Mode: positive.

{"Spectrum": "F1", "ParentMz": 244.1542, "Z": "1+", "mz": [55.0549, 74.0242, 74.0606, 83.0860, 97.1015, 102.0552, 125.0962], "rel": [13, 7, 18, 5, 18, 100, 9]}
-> Ion formula C12H22NO4+; adduct and structure open. Observed at 2.4 min.
Peaks: 55.0549 = C4H7+; 74.0242 = C2H4NO2+; 74.0606 = C3H8NO+; 83.0860 = C6H11+; 97.1015 = C7H13+; 102.0552 = C4H8NO2+; 125.0962 = C8H13O+

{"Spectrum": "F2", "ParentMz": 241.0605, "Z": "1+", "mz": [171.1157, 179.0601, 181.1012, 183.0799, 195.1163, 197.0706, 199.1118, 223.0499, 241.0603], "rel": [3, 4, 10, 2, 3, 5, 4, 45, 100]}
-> Ion C13H9N2O3+, likely [M+H]+ of C13H8N2O3; structure open. Class: Diazanaphthalenes. Observed at 1.9 min.
Peaks: 179.0601 = C12H7N2+; 197.0706 = C12H9N2O+; 223.0499 = C13H7N2O2+; 241.0603 = C13H9N2O3+ (precursor)
Possible structures for C13H8N2O3 [M+H]+ (probability): 2-Hydroxyphenanzine-1-Carboxylic acid, O=C(O)c1c2[nH]c3ccccc3nc-2ccc1=O, p=0.09; 6-hydroxyphenazine-1-carboxylic acid, O=C(O)c1cccc2nc3c(O)cccc3nc12, p=0.09; 1,4-DPCA, O=C(O)c1c[nH]c2c(ccc3cccnc32)c1=O, p=0.07; something else, p=0.75

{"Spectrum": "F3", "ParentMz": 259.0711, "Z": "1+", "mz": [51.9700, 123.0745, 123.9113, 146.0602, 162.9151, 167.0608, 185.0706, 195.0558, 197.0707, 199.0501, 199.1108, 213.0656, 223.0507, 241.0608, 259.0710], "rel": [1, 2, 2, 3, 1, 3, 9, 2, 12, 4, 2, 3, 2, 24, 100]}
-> Ion C13H11N2O4+, likely [M+H]+ of C13H10N2O4; structure open. Observed at 2.0 min.
Peaks: 146.0602 = C9H8NO+; 167.0608 = C11H7N2+; 185.0706 = C11H9N2O+; 195.0558 = C12H7N2O+; 197.0707 = C12H9N2O+; 199.0501 = C11H7N2O2+; 213.0656 = C12H9N2O2+; 223.0507 = C13H7N2O2+; 241.0608 = C13H9N2O3+; 259.0710 = C13H11N2O4+ (precursor)
Possible structures for C13H10N2O4 [M+H]+ (probability): O=C(O)c1cc2c([nH]c3ccccc32)c(C(O)O)n1 (in silico), p=0.10; O=C(O)C(O)c1nccc2c1[nH]c1c(O)cccc12 (in silico), p=0.04; something else, p=0.86

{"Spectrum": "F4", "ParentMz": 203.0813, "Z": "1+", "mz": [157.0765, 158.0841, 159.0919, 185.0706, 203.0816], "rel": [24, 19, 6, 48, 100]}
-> Ion C11H11N2O2+, likely [M+H]+ of C11H10N2O2; structure open. Observed at 2.2 min.
Peaks: 157.0765 = C10H9N2+; 158.0841 = C10H10N2+•; 159.0919 = C10H11N2+; 185.0706 = C11H9N2O+; 203.0816 = C11H11N2O2+ (precursor)

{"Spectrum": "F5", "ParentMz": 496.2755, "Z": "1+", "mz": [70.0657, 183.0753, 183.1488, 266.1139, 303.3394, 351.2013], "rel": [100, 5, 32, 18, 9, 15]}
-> Ion C23H38N5O7+, likely [M+H]+ of C23H37N5O7; structure open. Observed at 2.1 min.
Peaks: 70.0657 = C4H8N+; 183.1488 = C10H19N2O+; 266.1139 = C12H16N3O4+
Possible structures for C23H37N5O7 [M+H]+ (probability): CCC(C)C(NC(=O)C1CCCN1C(=O)CNC(=O)C1CCC(=O)N1)C(=O)NC(C(=O)O)C(C)C (in silico), p=0.08; CC(C)CC(NC(=O)C1CCCN1C(=O)CNC(=O)C1CCC(=O)N1)C(=O)NC(C(=O)O)C(C)C (in silico), p=0.06; something else, p=0.86

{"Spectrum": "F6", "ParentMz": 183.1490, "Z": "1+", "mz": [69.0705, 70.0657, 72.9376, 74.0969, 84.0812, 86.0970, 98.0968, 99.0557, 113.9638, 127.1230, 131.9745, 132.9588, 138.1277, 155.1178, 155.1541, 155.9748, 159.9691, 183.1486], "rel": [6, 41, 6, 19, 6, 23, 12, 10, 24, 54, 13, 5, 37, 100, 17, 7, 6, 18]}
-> Ion formula C10H19N2O+; adduct and structure open. Observed at 1.5 min.
Peaks: 69.0705 = C5H9+; 70.0657 = C4H8N+; 74.0969 = C4H12N+; 84.0812 = C5H10N+; 86.0970 = C5H12N+; 98.0968 = C6H12N+; 99.0557 = C4H7N2O+; 127.1230 = C7H15N2+; 138.1277 = C9H16N+; 155.1178 = C8H15N2O+; 155.1541 = C9H19N2+; 183.1486 = C10H19N2O+ (precursor)

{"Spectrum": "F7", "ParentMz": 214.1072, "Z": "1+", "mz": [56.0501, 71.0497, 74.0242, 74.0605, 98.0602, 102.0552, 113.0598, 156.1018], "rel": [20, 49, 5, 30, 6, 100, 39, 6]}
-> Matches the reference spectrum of 3-oxo-C6-homoserine lactone. Formula C10H15NO4, ion [M+H]+, structure CCCC(=O)CC(=O)NC1CCOC1=O. Observed at 0.6 min.
Peaks: 56.0501 = C3H6N+; 71.0497 = C4H7O+; 74.0242 = C2H4NO2+; 74.0605 = C3H8NO+; 98.0602 = C5H8NO+; 102.0552 = C4H8NO2+; 113.0598 = C6H9O2+; 156.1018 = C8H14NO2+

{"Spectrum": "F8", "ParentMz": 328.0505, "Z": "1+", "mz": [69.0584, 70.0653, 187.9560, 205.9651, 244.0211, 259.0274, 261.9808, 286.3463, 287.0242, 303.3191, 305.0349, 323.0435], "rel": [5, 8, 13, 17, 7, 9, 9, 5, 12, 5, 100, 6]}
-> No annotation. Observed at 0.8 min.

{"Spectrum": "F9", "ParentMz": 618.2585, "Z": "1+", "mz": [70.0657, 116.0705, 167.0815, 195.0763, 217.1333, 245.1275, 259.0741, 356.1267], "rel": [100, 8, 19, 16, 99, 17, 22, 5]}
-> Ion C29H40N5O8S+, likely [M+H]+ of C29H39N5O8S; structure open. Observed at 2.3 min.
Peaks: 70.0657 = C4H8N+; 116.0705 = C5H10NO2+; 167.0815 = C8H11N2O2+; 195.0763 = C9H11N2O3+; 217.1333 = C13H17N2O+; 245.1275 = C12H15N5O+•
Possible structures for C29H39N5O8S [M+H]+ (probability): CS(=O)CCC(NC(=O)C1CCC(=O)N1)C(=O)N1CCCC1C(=O)NC(Cc1ccccc1)C(=O)N1CCCC1C(=O)O (in silico), p=0.15; something else, p=0.85

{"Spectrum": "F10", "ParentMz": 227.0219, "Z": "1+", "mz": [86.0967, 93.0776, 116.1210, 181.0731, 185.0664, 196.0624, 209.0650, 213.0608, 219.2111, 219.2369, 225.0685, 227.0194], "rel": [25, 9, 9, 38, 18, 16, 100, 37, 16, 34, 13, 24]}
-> No confident match or formula. Observed at 0.8 min.

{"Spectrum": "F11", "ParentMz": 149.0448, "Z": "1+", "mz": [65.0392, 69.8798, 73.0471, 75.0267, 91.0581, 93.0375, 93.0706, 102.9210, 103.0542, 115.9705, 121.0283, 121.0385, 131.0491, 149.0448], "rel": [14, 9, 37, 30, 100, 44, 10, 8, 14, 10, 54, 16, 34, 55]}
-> Unknown. Observed at 2.2 min.

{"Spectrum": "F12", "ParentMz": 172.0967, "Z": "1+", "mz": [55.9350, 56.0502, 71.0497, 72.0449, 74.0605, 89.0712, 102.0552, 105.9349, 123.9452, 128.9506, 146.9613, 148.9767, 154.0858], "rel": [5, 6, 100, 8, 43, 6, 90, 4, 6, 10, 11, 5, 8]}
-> Ion C8H14NO3+, likely [M+H]+ of C8H13NO3; structure open. Observed at 0.6 min.
Peaks: 56.0502 = C3H6N+; 71.0497 = C4H7O+; 72.0449 = C3H6NO+; 74.0605 = C3H8NO+; 102.0552 = C4H8NO2+; 154.0858 = C8H12NO2+
Possible structures for C8H13NO3 [M+H]+ (probability): C4-homoserine lactone, CCCC(=O)NC1CCOC1=O, p=0.47; CCCC(=O)N1CCC(O)C1=O (in silico), p=0.06; CCCC(=O)NC1C(=O)OC1C (in silico), p=0.04; N-[(2R)-1,4-dioxobutan-2-yl]butanamide, CCCC(=O)NC(C=O)CC=O, p=0.04; something else, p=0.39

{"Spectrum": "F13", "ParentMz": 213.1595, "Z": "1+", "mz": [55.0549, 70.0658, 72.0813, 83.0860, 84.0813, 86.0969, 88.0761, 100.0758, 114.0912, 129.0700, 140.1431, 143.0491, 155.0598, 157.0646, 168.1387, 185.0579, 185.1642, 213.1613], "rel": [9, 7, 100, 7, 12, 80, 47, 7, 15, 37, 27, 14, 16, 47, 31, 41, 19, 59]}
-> Ion formula C11H21N2O2+; adduct and structure open. Observed at 1.8 min.
Peaks: 55.0549 = C4H7+; 70.0658 = C4H8N+; 72.0813 = C4H10N+; 83.0860 = C6H11+; 84.0813 = C5H10N+; 86.0969 = C5H12N+; 88.0761 = C4H10NO+; 100.0758 = C5H10NO+; 114.0912 = C6H12NO+; 140.1431 = C9H18N+; 168.1387 = C10H18NO+; 185.1642 = C10H21N2O+; 213.1613 = C11H21N2O2+ (precursor)

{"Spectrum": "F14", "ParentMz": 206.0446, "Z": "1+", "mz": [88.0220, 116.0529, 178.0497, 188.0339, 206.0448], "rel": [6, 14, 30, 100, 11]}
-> Ion C10H8NO4+, likely [M+H]+ of C10H7NO4; structure open. Observed at 0.5 min.
Peaks: 178.0497 = C9H8NO3+; 188.0339 = C10H6NO3+; 206.0448 = C10H8NO4+ (precursor)

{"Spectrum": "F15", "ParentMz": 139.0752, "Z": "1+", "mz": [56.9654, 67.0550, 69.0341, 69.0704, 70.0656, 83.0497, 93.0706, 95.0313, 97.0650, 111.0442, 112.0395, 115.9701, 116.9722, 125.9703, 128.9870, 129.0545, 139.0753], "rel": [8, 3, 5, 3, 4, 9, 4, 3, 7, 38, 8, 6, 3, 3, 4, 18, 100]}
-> Ion formula C8H11O2+; adduct and structure open. Observed at 0.8 min.
Peaks: 67.0550 = C5H7+; 69.0341 = C4H5O+; 69.0704 = C5H9+; 83.0497 = C5H7O+; 93.0706 = C7H9+; 97.0650 = C6H9O+; 111.0442 = C6H7O2+; 139.0753 = C8H11O2+ (precursor)

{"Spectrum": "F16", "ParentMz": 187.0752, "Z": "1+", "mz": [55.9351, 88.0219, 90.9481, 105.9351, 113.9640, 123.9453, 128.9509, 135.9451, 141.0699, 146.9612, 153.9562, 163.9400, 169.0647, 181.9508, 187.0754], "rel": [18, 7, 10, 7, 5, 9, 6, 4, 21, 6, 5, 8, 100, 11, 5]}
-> Ion formula C12H11O2+; adduct and structure open. Possibly formed in the source. Observed at 2.4 min.
Peaks: 141.0699 = C11H9+; 169.0647 = C12H9O+; 187.0754 = C12H11O2+ (precursor)

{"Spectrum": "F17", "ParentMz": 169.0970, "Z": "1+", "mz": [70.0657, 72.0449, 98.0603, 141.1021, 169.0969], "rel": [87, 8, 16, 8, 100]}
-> Ion formula C8H13N2O2+; adduct and structure open. Observed at 0.3 min.
Peaks: 70.0657 = C4H8N+; 72.0449 = C3H6NO+; 98.0603 = C5H8NO+; 141.1021 = C7H13N2O+; 169.0969 = C8H13N2O2+ (precursor)

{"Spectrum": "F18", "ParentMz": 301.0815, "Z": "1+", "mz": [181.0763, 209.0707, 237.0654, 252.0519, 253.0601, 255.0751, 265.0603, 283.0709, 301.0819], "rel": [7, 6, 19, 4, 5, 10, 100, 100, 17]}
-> Ion C15H13N2O5+, likely [M+H]+ of C15H12N2O5; structure open. Observed at 2.3 min.
Peaks: 181.0763 = C12H9N2+; 209.0707 = C13H9N2O+; 237.0654 = C14H9N2O2+; 253.0601 = C14H9N2O3+; 265.0603 = C15H9N2O3+; 283.0709 = C15H11N2O4+; 301.0819 = C15H13N2O5+ (precursor)

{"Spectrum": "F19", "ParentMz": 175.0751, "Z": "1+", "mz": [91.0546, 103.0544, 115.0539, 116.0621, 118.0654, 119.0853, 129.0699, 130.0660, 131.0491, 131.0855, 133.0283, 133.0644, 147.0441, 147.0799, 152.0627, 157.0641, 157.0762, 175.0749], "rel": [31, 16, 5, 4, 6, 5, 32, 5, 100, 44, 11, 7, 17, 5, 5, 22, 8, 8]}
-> Ion formula C11H11O2+; adduct and structure open. Observed at 2.1 min.
Peaks: 91.0546 = C7H7+; 103.0544 = C8H7+; 115.0539 = C9H7+; 119.0853 = C9H11+; 129.0699 = C10H9+; 131.0491 = C9H7O+; 131.0855 = C10H11+; 133.0283 = C8H5O2+; 133.0644 = C9H9O+; 147.0441 = C9H7O2+; 147.0799 = C10H11O+; 157.0641 = C11H9O+; 175.0749 = C11H11O2+ (precursor)

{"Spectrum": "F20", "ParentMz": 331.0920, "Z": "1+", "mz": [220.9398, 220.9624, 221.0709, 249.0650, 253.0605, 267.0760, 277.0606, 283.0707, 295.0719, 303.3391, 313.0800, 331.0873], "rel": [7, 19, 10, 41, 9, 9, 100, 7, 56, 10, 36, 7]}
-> Ion C16H15N2O6+, likely [M+H]+ of C16H14N2O6; structure open. Observed at 1.9 min.
Peaks: 221.0709 = C14H9N2O+; 253.0605 = C14H9N2O3+; 267.0760 = C15H11N2O3+; 277.0606 = C16H9N2O3+; 283.0707 = C15H11N2O4+; 295.0719 = C16H11N2O4+

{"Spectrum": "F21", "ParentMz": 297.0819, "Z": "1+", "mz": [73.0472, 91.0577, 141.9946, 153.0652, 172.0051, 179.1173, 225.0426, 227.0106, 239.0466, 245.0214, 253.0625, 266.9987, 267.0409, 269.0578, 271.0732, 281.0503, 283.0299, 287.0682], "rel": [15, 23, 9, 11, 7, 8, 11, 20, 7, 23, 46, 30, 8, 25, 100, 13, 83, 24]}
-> Unassigned. Observed at 0.7 min.

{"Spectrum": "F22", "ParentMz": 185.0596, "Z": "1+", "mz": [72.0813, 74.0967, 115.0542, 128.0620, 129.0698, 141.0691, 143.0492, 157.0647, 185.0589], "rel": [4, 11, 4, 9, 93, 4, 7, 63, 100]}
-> Ion formula C12H9O2+; adduct and structure open. Observed at 1.9 min.
Peaks: 115.0542 = C9H7+; 129.0698 = C10H9+; 141.0691 = C11H9+; 143.0492 = C10H7O+; 157.0647 = C11H9O+; 185.0589 = C12H9O2+ (precursor)

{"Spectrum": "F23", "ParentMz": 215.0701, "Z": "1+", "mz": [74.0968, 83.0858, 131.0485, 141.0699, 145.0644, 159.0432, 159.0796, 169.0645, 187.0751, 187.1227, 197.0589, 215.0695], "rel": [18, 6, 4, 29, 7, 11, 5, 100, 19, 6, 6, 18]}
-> Ion formula C13H11O3+; adduct and structure open. Observed at 2.4 min.
Peaks: 131.0485 = C9H7O+; 141.0699 = C11H9+; 145.0644 = C10H9O+; 159.0432 = C10H7O2+; 159.0796 = C11H11O+; 169.0645 = C12H9O+; 187.0751 = C12H11O2+; 215.0695 = C13H11O3+ (precursor)

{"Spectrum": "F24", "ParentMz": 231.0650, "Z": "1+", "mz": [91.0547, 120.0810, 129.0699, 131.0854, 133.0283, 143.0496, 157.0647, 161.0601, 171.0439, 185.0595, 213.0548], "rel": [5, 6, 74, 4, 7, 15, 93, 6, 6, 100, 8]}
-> Ion formula C13H11O4+; adduct and structure open. Observed at 1.9 min.
Peaks: 91.0547 = C7H7+; 129.0699 = C10H9+; 131.0854 = C10H11+; 133.0283 = C8H5O2+; 143.0496 = C10H7O+; 157.0647 = C11H9O+; 161.0601 = C10H9O2+; 171.0439 = C11H7O2+; 185.0595 = C12H9O2+; 213.0548 = C13H9O3+
Possible structures for C13H10O4 [M+H]+ (probability): O=C1CCC2(O1)C(=O)c1ccccc1C1OC12, p=0.10; something else, p=0.90

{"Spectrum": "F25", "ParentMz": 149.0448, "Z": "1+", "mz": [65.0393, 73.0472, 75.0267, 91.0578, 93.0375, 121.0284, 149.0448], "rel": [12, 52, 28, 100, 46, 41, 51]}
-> Not annotated. Observed at 0.6 min.

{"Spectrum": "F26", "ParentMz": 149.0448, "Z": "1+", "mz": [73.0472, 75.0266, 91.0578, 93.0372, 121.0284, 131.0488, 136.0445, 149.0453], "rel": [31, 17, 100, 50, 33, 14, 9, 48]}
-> Unknown. Observed at 0.9 min.

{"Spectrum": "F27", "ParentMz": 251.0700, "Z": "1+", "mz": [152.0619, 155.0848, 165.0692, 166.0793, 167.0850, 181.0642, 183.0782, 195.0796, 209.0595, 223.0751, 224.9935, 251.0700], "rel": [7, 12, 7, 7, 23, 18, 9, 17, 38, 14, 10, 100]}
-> Ion formula C16H11O3+; adduct and structure open. Observed at 2.4 min.
Peaks: 152.0619 = C12H8+•; 165.0692 = C13H9+; 167.0850 = C13H11+; 181.0642 = C13H9O+; 209.0595 = C14H9O2+; 223.0751 = C15H11O2+; 251.0700 = C16H11O3+ (precursor)

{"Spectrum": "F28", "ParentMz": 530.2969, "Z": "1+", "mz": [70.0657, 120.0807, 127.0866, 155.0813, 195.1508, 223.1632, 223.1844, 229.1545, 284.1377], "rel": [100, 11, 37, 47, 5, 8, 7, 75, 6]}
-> Ion formula C27H40N5O6+; adduct and structure open. Observed at 2.4 min.
Peaks: 70.0657 = C4H8N+; 120.0807 = C8H10N+; 127.0866 = C6H11N2O+; 155.0813 = C7H11N2O2+; 229.1545 = C11H21N2O3+

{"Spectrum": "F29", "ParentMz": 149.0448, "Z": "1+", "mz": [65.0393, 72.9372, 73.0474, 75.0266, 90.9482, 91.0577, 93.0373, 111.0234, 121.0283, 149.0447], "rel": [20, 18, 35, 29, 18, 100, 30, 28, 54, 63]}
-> Not annotated. Observed at 0.4 min.

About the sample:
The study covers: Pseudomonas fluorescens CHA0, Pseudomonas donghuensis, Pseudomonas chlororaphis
MS platform: Q Exactive HF
Preparation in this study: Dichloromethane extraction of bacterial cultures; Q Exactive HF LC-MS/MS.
Extract: dichloromethane
Project: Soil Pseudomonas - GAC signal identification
